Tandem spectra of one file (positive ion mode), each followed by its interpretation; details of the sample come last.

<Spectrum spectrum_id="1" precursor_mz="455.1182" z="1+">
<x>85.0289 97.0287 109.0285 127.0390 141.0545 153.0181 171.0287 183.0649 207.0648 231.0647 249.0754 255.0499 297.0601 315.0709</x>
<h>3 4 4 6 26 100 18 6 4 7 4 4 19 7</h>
<annotation>"" "C5H5O2+" "" "C6H7O3+" "C7H9O3+" "C7H5O4+" "C7H7O5+" "C9H11O4+" "" "C13H11O4+" "C13H13O5+" "" "C13H13O8+ (C7H10O4 lost)" "C13H15O9+ (C7H8O3 lost)"</annotation>
</Spectrum>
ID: Ion C20H23O12+, likely [M+H]+ of C20H22O12; structure open. Likely class: Organooxygen compounds. Elutes at 241 s.
Ranked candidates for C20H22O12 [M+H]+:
  COc1cc(O)cc(OC2OC(COC(=O)c3cc(O)c(O)c(O)c3)C(O)C(O)C2O)c1 (0.44)
  COc1cc(OC2OC(COC(=O)c3cc(O)c(O)c(O)c3)C(O)C(O)C2O)ccc1O (0.04)
  other (0.52)

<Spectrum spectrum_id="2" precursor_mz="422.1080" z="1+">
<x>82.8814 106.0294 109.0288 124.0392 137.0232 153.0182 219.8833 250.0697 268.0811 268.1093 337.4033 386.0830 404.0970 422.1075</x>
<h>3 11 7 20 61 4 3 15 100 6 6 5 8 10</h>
<annotation>"" "C6H4NO+" "C6H5O2+" "C6H6NO2+" "C7H5O3+" "C7H5O4+" "" "C12H12NO5+ (C7H8O5 lost)" "C12H14NO6+ (C7H6O4 lost)" "" "" "" "C19H18NO9+ (H2O lost)" "C19H20NO10+ (precursor)"</annotation>
</Spectrum>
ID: Ion formula C19H20NO10+; adduct and structure open. Elutes at 232 s.

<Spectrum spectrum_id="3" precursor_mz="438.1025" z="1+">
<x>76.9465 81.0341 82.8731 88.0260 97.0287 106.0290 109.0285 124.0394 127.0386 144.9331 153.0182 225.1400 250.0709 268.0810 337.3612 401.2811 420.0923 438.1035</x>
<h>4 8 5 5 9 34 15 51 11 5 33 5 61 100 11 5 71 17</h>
<annotation>"" "C5H5O+" "" "" "C5H5O2+" "C6H4NO+" "C6H5O2+" "C6H6NO2+" "C6H7O3+" "" "C7H5O4+" "" "C12H12NO5+ (C7H8O6 lost)" "C12H14NO6+ (C7H6O5 lost)" "" "" "C19H18NO10+ (H2O lost)" "C19H20NO11+ (precursor)"</annotation>
</Spectrum>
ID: Ion C19H20NO11+, likely [M+H]+ of C19H19NO11; structure open. Elutes at 208 s.
Ranked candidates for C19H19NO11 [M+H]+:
  O=C(OCC1OC(OC(=O)c2cc(O)c(O)c(O)c2)C(O)C(O)C1O)c1cccnc1 (in silico) (0.22)
  other (0.78)

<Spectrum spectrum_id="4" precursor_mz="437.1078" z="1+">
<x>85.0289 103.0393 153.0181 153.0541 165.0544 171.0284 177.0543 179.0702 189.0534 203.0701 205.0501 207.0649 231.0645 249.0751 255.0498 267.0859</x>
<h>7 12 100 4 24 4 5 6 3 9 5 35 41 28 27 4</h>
<annotation>"C4H5O2+" "C4H7O3+" "C7H5O4+" "" "C9H9O3+" "C7H7O5+" "C10H9O3+" "C10H11O3+" "" "C12H11O3+" "C11H9O4+" "C11H11O4+" "C13H11O4+" "C13H13O5+ (C7H8O6 lost)" "C11H11O7+ (C9H10O4 lost)" "C13H15O6+ (C7H6O5 lost)"</annotation>
</Spectrum>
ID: Ion C20H21O11+, likely [M+H]+ of C20H20O11; structure open. Elutes at 240 s.

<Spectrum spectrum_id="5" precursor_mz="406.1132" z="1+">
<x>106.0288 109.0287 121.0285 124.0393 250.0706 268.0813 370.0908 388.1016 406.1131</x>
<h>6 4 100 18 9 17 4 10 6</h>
<annotation>"C6H4NO+" "" "C7H5O2+" "C6H6NO2+" "C12H12NO5+ (C7H8O4 lost)" "C12H14NO6+ (C7H6O3 lost)" "C19H16NO7+ (2 H2O lost)" "C19H18NO8+ (H2O lost)" "C19H20NO9+ (precursor)"</annotation>
</Spectrum>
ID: Ion formula C19H20NO9+; adduct and structure open. Elutes at 240 s.

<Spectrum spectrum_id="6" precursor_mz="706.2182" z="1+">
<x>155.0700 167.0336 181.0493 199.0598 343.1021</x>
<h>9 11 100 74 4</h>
<annotation>"C8H11O3+" "C8H7O4+" "C9H9O4+" "C9H11O5+" ""</annotation>
</Spectrum>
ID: Ion C29H40NO19+, likely [M+NH4]+ of C29H36O19; structure open. Likely class: Tannins. Elutes at 244 s.

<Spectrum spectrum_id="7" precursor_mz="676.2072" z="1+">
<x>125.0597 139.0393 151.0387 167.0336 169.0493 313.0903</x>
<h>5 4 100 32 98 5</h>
<annotation>"C7H9O2+" "" "C8H7O3+" "C8H7O4+" "C8H9O4+" "C14H17O8+"</annotation>
</Spectrum>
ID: Ion C28H38NO18+, likely [M+NH4]+ of C28H34O18; structure open. Elutes at 242 s.

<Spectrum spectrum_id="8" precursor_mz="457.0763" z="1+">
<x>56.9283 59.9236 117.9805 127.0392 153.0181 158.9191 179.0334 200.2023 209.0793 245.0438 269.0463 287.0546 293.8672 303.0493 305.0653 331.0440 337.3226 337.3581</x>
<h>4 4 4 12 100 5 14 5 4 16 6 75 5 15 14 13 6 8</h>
<annotation>"" "" "" "C6H7O3+" "C7H5O4+" "" "C9H7O4+" "" "" "C13H9O5+" "" "C15H11O6+ (C7H6O5 lost)" "" "C15H11O7+ (C7H6O4 lost)" "C15H13O7+ (C7H4O4 lost)" "C16H11O8+ (C6H6O3 lost)" "" ""</annotation>
</Spectrum>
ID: Ion C22H17O11+, likely [M+H]+ of C22H16O11; structure open. Elutes at 237 s.

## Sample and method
Organism: Crassula rupestris
Acquired on: Orbitrap Fusion
Study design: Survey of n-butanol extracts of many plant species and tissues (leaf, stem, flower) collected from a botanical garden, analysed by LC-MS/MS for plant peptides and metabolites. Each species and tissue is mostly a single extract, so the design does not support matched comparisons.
Material: flower
Setting: botanical garden, adult live plants
Data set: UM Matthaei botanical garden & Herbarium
